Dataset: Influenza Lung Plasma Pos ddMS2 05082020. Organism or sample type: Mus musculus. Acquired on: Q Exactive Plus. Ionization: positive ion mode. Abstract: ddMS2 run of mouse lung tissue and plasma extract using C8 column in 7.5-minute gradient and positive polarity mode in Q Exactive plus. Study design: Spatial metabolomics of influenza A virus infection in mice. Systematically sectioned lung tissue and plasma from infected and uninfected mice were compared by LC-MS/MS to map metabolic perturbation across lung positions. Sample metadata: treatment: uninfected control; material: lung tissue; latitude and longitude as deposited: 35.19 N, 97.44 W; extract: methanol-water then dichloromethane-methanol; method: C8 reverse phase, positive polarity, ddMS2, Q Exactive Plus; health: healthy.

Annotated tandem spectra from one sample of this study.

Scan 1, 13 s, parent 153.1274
Mz 55.0551 Int 17 C4H7+ (loss of C6H10O)
Mz 67.0551 Int 18 C5H7+ (loss of C5H10O)
Mz 69.0707 Int 15 C5H9+ (loss of C5H8O)
Mz 70.9426 Int 20
Mz 79.0550 Int 29 C6H7+ (loss of C4H10O)
Mz 81.0706 Int 10 C6H9+ (loss of C4H8O)
Mz 83.0499 Int 100 C5H7O+ (loss of C5H10)
Mz 91.0552 Int 6 C7H7+ (loss of C3H10O)
Mz 93.0705 Int 27 C7H9+ (loss of C3H8O)
Mz 97.0655 Int 19 C6H9O+ (loss of C4H8)
Mz 102.9486 Int 6
Mz 107.0500 Int 5
Mz 107.0861 Int 12 C8H11+ (loss of C2H6O)
Mz 111.9688 Int 25
Mz 129.9794 Int 6
Mz 135.1172 Int 6 C10H15+ (loss of H2O)
Mz 147.9674 Int 6
Mz 153.1279 Int 20 C10H17O+ (precursor)
Call: The ion is C10H17O+.

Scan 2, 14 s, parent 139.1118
Mz 55.0551 Int 50 C4H7+ (loss of C5H8O)
Mz 56.9656 Int 39
Mz 57.0344 Int 48 C3H5O+ (loss of C6H10)
Mz 67.0552 Int 33 C5H7+ (loss of C4H8O)
Mz 69.0706 Int 47 C5H9+ (loss of C4H6O)
Mz 72.9380 Int 30
Mz 79.0549 Int 49 C6H7+ (loss of C3H8O)
Mz 81.0706 Int 30 C6H9+ (loss of C3H6O)
Mz 83.0499 Int 100 C5H7O+ (loss of C4H8)
Mz 93.0705 Int 65 C7H9+ (loss of C2H6O)
Mz 95.0498 Int 40 C6H7O+ (loss of C3H8)
Mz 95.0863 Int 42 C7H11+ (loss of C2H4O)
Mz 97.0653 Int 71 C6H9O+ (loss of C3H6)
Mz 113.9642 Int 50
Mz 115.9708 Int 28
Mz 116.9726 Int 48
Mz 121.1017 Int 32 C9H13+ (loss of H2O)
Mz 139.1123 Int 78 C9H15O+ (precursor)
Call: Formula only (level 4): ion C9H15O+; adduct uncertain.

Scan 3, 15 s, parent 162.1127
Mz 57.0343 Int 2 C3H5O+ (loss of C4H11NO2)
Mz 60.0816 Int 27 C3H10N+ (loss of C4H6O3)
Mz 84.0451 Int 2 C4H6NO+ (loss of C3H10O2)
Mz 85.0291 Int 13 C4H5O2+ (loss of C3H11NO)
Mz 98.0607 Int 2 C5H8NO+ (loss of C2H8O2)
Mz 102.0920 Int 11 C5H12NO+ (loss of C2H4O2)
Mz 103.0396 Int 36 C4H7O3+ (loss of C3H9N)
Mz 116.0710 Int 2 C5H10NO2+ (loss of C2H6O)
Mz 162.1128 Int 100 C7H16NO3+ (precursor)
Call: The ion is C7H16NO3+.

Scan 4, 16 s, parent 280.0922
Mz 80.9486 Int 10
Mz 86.0972 Int 22 C5H12N+ (loss of C3H8NaO6P)
Mz 104.1077 Int 88 C5H14NO+ choline
Mz 162.1130 Int 11
Mz 163.1165 Int 12
Mz 164.9307 Int 10
Mz 221.0191 Int 100 C5H11NaO6P+ from *CCOP(=O)([O-])OCC(O)CO
Mz 280.0926 Int 82 C8H20NNaO6P+ (precursor)
Call: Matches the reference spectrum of Glycero-3-phosphocholine. Formula C8H20NO6P, ion [M+Na]+, structure C[N+](C)(C)CCOP(=O)([O-])OCC(O)CO.

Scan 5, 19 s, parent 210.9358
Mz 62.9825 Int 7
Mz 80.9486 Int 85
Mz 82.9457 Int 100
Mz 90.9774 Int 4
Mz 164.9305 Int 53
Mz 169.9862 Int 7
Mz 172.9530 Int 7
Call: Unassigned.

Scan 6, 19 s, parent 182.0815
Mz 91.0549 Int 23 C7H7+ (loss of C2H5NO3)
Mz 95.0499 Int 10 C6H7O+ (loss of C3H5NO2)
Mz 119.0497 Int 36 C8H7O+ (loss of CH5NO2)
Mz 123.0446 Int 43 C7H7O2+ (loss of C2H5NO)
Mz 136.0761 Int 100 C8H10NO+ (loss of CH2O2)
Mz 147.0444 Int 17 C9H7O2+ (loss of H2O + NH3)
Mz 165.0551 Int 43 C9H9O3+ (loss of NH3)
Mz 182.0817 Int 6 C9H12NO3+ (precursor)
Call: The ion is C9H12NO3+.

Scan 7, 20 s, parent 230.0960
Mz 60.0817 Int 28 C3H10N+ (loss of C6H6N2O2S)
Mz 68.0504 Int 6 C4H6N+ (loss of C5H10N2O2S)
Mz 69.0581 Int 10
Mz 100.0223 Int 8 C4H6NS+ (loss of C5H10N2O2)
Mz 118.0869 Int 8
Mz 127.0330 Int 100 C5H7N2S+ (loss of C4H9NO2)
Mz 169.9864 Int 26
Mz 186.1066 Int 41 C8H16N3S+ (loss of CO2)
Mz 188.9254 Int 5
Mz 206.8914 Int 4
Mz 230.0965 Int 26 C9H16N3O2S+ (precursor)
Call: Level 3: C9H15N3O2S | [M+H]+ | Ergothioneine or isomer | C[N+](C)(C)C(Cc1c[nH]c(=S)[nH]1)C(=O)[O-]

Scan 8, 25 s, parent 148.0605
Mz 56.0504 Int 4 C3H6N+ (loss of C2H4O4)
Mz 74.0067 Int 25
Mz 84.0451 Int 100 C4H6NO+ (loss of CH2O2 + H2O)
Mz 102.0014 Int 5
Mz 102.0556 Int 25 C4H8NO2+ (loss of CH2O2)
Mz 120.0119 Int 12
Mz 130.0503 Int 19 C5H8NO3+ (loss of H2O)
Mz 148.0612 Int 4 C5H10NO4+ (precursor)
Call: [M+H]+ of glutamic acid (C5H9NO4); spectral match. C(=O)(O)C(N)CCC(=O)O

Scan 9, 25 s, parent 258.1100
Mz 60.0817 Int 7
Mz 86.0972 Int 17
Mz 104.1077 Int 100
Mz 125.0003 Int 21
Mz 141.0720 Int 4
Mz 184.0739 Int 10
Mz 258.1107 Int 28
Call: Unassigned.

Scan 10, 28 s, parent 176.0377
Mz 56.0504 Int 6 C3H6N+ (loss of C3H4O3S)
Mz 58.9959 Int 19 C2H3S+ (loss of C4H7NO3)
Mz 70.0660 Int 8 C4H8N+ (loss of C2H2O3S)
Mz 71.0693 Int 5
Mz 72.0452 Int 6 C3H6NO+ (loss of C3H4O2S)
Mz 84.0452 Int 100 C4H6NO+ (loss of C2H4O2S)
Mz 86.0066 Int 25 C3H4NS+ (loss of C3H6O3)
Mz 86.9907 Int 12 C3H3OS+ (loss of C3H7NO2)
Mz 102.0380 Int 4 C4H8NS+ (loss of C2H2O3)
Mz 105.0011 Int 11 C3H5O2S+ (loss of C3H5NO)
Mz 112.0221 Int 25 C5H6NS+ (loss of CH2O2 + H2O)
Mz 130.0326 Int 48 C5H8NOS+ (loss of CH2O2)
Mz 130.0500 Int 16 C5H8NO3+ (loss of CH2S)
Mz 130.0868 Int 17
Mz 148.0430 Int 12 C5H10NO2S+ (loss of CO)
Mz 158.0275 Int 5 C6H8NO2S+ (loss of H2O)
Mz 176.0381 Int 49 C6H10NO3S+ (precursor)
Call: The ion is C6H10NO3S+.

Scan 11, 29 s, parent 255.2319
Mz 55.0552 Int 70 C4H7+
Mz 57.0708 Int 65 C4H9+ (loss of C12H22O2)
Mz 67.0551 Int 31 C5H7+ (loss of C11H24O2)
Mz 69.0707 Int 100 C5H9+ (loss of C11H22O2)
Mz 71.0864 Int 35 C5H11+ (loss of C11H20O2)
Mz 81.0707 Int 62 C6H9+ (loss of C10H22O2)
Mz 83.0863 Int 65 C6H11+ (loss of C10H20O2)
Mz 93.0707 Int 32 C7H9+ (loss of C9H22O2)
Mz 95.0863 Int 58 C7H11+ (loss of C9H20O2)
Mz 97.1018 Int 43 C7H13+ (loss of C9H18O2)
Mz 107.0862 Int 33 C8H11+ (loss of C8H20O2)
Mz 109.1017 Int 35 C8H13+ (loss of C8H18O2)
Mz 118.0867 Int 42
Mz 121.1017 Int 34 C9H13+ (loss of C7H18O2)
Mz 135.1173 Int 36 C10H15+ (loss of C6H16O2)
Mz 219.2113 Int 48 C16H27+ (loss of 2 H2O)
Mz 237.2217 Int 42 C16H29O+ (loss of H2O)
Mz 255.2321 Int 39 C16H31O2+ (precursor)
Call: [M+H-H2O]+ of 16-hydroxypalmitic acid (C16H32O3); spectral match. C(CCCCCCCCCCCO)CCCC(=O)O Chain isomers are possible.

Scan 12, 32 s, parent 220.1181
Mz 57.0708 Int 6 C4H9+ (loss of C5H9NO5)
Mz 59.0501 Int 4 C3H7O+ (loss of C6H11NO4)
Mz 67.0551 Int 5 C5H7+ (loss of C4H11NO5)
Mz 69.0707 Int 4 C5H9+ (loss of C4H9NO5)
Mz 70.0296 Int 6 C3H4NO+ (loss of C6H14O4)
Mz 72.0452 Int 11 C3H6NO+ (loss of C6H12O4)
Mz 85.0655 Int 9 C5H9O+ (loss of C4H9NO4)
Mz 90.0557 Int 100 C3H8NO2+ (loss of C6H10O3)
Mz 95.0498 Int 6 C6H7O+ (loss of C3H11NO4)
Mz 98.0243 Int 13 C4H4NO2+ (loss of C5H14O3)
Mz 103.0761 Int 8 C5H11O2+ from *C(O)C(C)(C)CO
Mz 116.0348 Int 15 C4H6NO3+ from *C(=O)NCCC(=O)O
Mz 124.0762 Int 14 C7H10NO+ (loss of C2H8O4)
Mz 142.0867 Int 7 C7H12NO2+ (loss of C2H6O3)
Mz 172.9527 Int 4
Mz 184.0974 Int 22 C9H14NO3+ (loss of 2 H2O)
Mz 202.1080 Int 34 C9H16NO4+ (loss of H2O)
Mz 220.1184 Int 49 C9H18NO5+ (precursor)
Call: [M+H]+, C9H17NO5, CC(C)(CO)C(O)C(=O)NCCC(=O)O, pantothenic acid [level 2] A positional isomer or stereoisomer could give the same spectrum.

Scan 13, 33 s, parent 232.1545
Mz 60.0452 Int 5 C2H6NO+ (loss of C9H16O3)
Mz 60.0816 Int 8 C3H10N+ (loss of C8H12O4)
Mz 84.0814 Int 5 C5H10N+ (loss of C6H12O4)
Mz 85.0292 Int 100 C4H5O2+ (loss of C7H17NO2)
Mz 92.9013 Int 5
Mz 170.9143 Int 19
Mz 173.0813 Int 11 C8H13O4+ (loss of C3H9N)
Mz 188.9251 Int 35
Mz 190.8777 Int 5
Mz 193.9308 Int 14
Mz 208.8884 Int 31
Mz 208.9577 Int 5
Mz 211.9414 Int 12
Mz 232.1547 Int 34 C11H22NO4+ (precursor)
Call: [M+H]+ of CAR 4:0, C11H21NO4 (rule-based lipid annotation). Branching and the place of the chain on the backbone are not determined.

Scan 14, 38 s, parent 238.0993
Mz 67.0551 Int 8 C5H7+ (loss of C8H10ClNO)
Mz 125.0158 Int 100 C7H6Cl+ chlorobenzyl
Mz 151.0313 Int 4 C9H8Cl+ (loss of C4H9NO)
Mz 152.0266 Int 8 C8H7ClN+ (loss of C5H10O)
Mz 154.0783 Int 5
Mz 163.0313 Int 16 C10H8Cl+ (loss of C3H9NO)
Mz 165.0110 Int 4 C9H6ClO+ (loss of C4H11N)
Mz 179.0627 Int 31 C11H12Cl+ (loss of C2H5NO)
Mz 189.0471 Int 6 C12H10Cl+ (loss of CH7NO)
Mz 207.0578 Int 32 C12H12ClO+ (loss of CH5N)
Mz 220.0893 Int 37 C13H15ClN+ (loss of H2O)
Mz 238.0999 Int 81 C13H17ClNO+ (precursor)
Call: [M+H]+, C13H16ClNO, c1cccc(Cl)c1C1(NC)CCCCC1=O, Ketamine [level 2]

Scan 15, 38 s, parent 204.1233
Mz 60.0453 Int 40 C2H6NO+ (loss of C7H12O3)
Mz 60.0816 Int 12 C3H10N+ (loss of C6H8O4)
Mz 84.0452 Int 7 C4H6NO+ (loss of C5H12O3)
Mz 85.0291 Int 100 C4H5O2+ (loss of C5H13NO2)
Mz 107.0497 Int 13 C7H7O+ (loss of C2H11NO3)
Mz 126.0553 Int 8 C6H8NO2+ (loss of C3H10O2)
Mz 128.9514 Int 4
Mz 138.0552 Int 5 C7H8NO2+ (loss of C2H10O2)
Mz 144.1028 Int 4 C7H14NO2+ (loss of C2H4O2)
Mz 145.0502 Int 9 C6H9O4+ (loss of C3H9N)
Mz 158.1182 Int 6 C8H16NO2+ (loss of CH2O2)
Mz 186.0660 Int 9
Mz 204.1235 Int 32 C9H18NO4+ (precursor)
Call: The ion is C9H18NO4+.

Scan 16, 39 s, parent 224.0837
Mz 67.0551 Int 7 C5H7+ (loss of C7H8ClNO)
Mz 125.0157 Int 100 C7H6Cl+ (loss of C5H9NO)
Mz 137.9646 Int 4
Mz 138.9948 Int 4 C7H4ClO+ (loss of C5H11N)
Mz 151.0312 Int 5 C9H8Cl+ (loss of C3H7NO)
Mz 154.0782 Int 5
Mz 154.9420 Int 8
Mz 155.9751 Int 13
Mz 163.0314 Int 9 C10H8Cl+ (loss of C2H7NO)
Mz 172.9528 Int 18
Mz 177.9569 Int 10
Mz 179.0627 Int 36 C11H12Cl+ (loss of CH3NO)
Mz 189.0474 Int 6 C12H10Cl+ (loss of H2O + NH3)
Mz 190.9630 Int 5
Mz 200.9728 Int 15
Mz 206.0737 Int 5 C12H13ClN+ (loss of H2O)
Mz 207.0577 Int 71 C12H12ClO+ (loss of NH3)
Mz 224.0838 Int 26 C12H15ClNO+ (precursor)
Call: The ion is C12H15ClNO+. Likely class: Benzene and substituted derivatives.

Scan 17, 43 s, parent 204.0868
Mz 55.9353 Int 4
Mz 60.0453 Int 92 C2H6NO+ (loss of C6H8O4)
Mz 60.0817 Int 12 C3H10N+ (loss of C5H4O5)
Mz 84.0452 Int 9 C4H6NO+ (loss of C4H8O4)
Mz 85.0291 Int 100 C4H5O2+ (loss of C4H9NO3)
Mz 90.0556 Int 9 C3H8NO2+ (loss of C5H6O3)
Mz 107.0497 Int 35 C7H7O+ (loss of CH7NO4)
Mz 126.0554 Int 10 C6H8NO2+ (loss of C2H6O3)
Mz 134.0602 Int 4
Mz 138.0554 Int 8 C7H8NO2+ (loss of CH6O3)
Mz 144.0662 Int 6 C6H10NO3+ (loss of C2H4O2)
Mz 145.0501 Int 12 C6H9O4+ (loss of C2H5NO)
Mz 158.1181 Int 7
Mz 186.0668 Int 8
Call: The ion is C8H14NO5+.

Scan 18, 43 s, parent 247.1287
Mz 69.0707 Int 21 C5H9+ (loss of C5H10N2O5)
Mz 72.0817 Int 21 C4H10N+ (loss of C6H9NO5)
Mz 86.0972 Int 100 C5H12N+ (loss of C5H7NO5)
Mz 88.0401 Int 65 C3H6NO2+ (loss of C7H13NO3)
Mz 93.0706 Int 15
Mz 95.0863 Int 16
Mz 107.0861 Int 13
Mz 132.1025 Int 53 C6H14NO2+ (loss of C4H5NO3)
Mz 141.1030 Int 27 C7H13N2O+ (loss of C3H6O4)
Mz 166.0872 Int 19 C9H12NO2+ (loss of CH7NO3)
Mz 172.9521 Int 12
Mz 187.1086 Int 16 C8H15N2O3+ (loss of C2H4O2)
Mz 201.1240 Int 42 C9H17N2O3+ (loss of CH2O2)
Mz 205.8841 Int 12
Mz 212.0924 Int 22 C10H14NO4+ (loss of H2O + NH3)
Mz 223.8943 Int 16
Mz 228.9782 Int 12
Mz 229.1189 Int 17 C10H17N2O4+ (loss of H2O)
Call: Level 3: C10H18N2O5 | [M+H]+ | aspartylleucine or isomer | CC(C)CC(NC(=O)C(N)CC(=O)O)C(=O)O

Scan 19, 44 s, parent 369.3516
Mz 67.0551 Int 20 C5H7+
Mz 69.0707 Int 18 C5H9+
Mz 81.0707 Int 42 C6H9+
Mz 83.0863 Int 18 C6H11+
Mz 93.0706 Int 18 C7H9+
Mz 95.0862 Int 40 C7H11+
Mz 105.0705 Int 18 C8H9+
Mz 107.0861 Int 18 C8H11+
Mz 109.1017 Int 35 C8H13+
Mz 119.0861 Int 19 C9H11+
Mz 121.1016 Int 12 C9H13+
Mz 133.1017 Int 14 C10H13+
Mz 135.1173 Int 27 C10H15+
Mz 147.1172 Int 47 C11H15+
Mz 149.1330 Int 13 C11H17+
Mz 161.1329 Int 36 C12H17+
Mz 175.1487 Int 14 C13H19+ (loss of C14H26)
Mz 369.3522 Int 100 C27H45+ (precursor)
Call: The ion is C27H45+. Likely class: Steroids and steroid derivatives.

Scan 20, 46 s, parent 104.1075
Mz 58.0660 Int 43 C3H8N+ (loss of C2H6O)
Mz 60.0817 Int 24 C3H10N+ (loss of C2H4O)
Mz 60.9585 Int 9
Mz 62.0609 Int 2 C2H8NO+ (loss of C3H6)
Mz 81.0151 Int 5
Mz 86.0608 Int 4
Mz 86.0974 Int 2 C5H12N+ (loss of H2O)
Mz 87.0449 Int 3
Mz 90.0204 Int 3
Mz 97.0083 Int 2
Mz 104.1077 Int 100 C5H14NO+ (precursor)
Call: The ion is C5H14NO+.
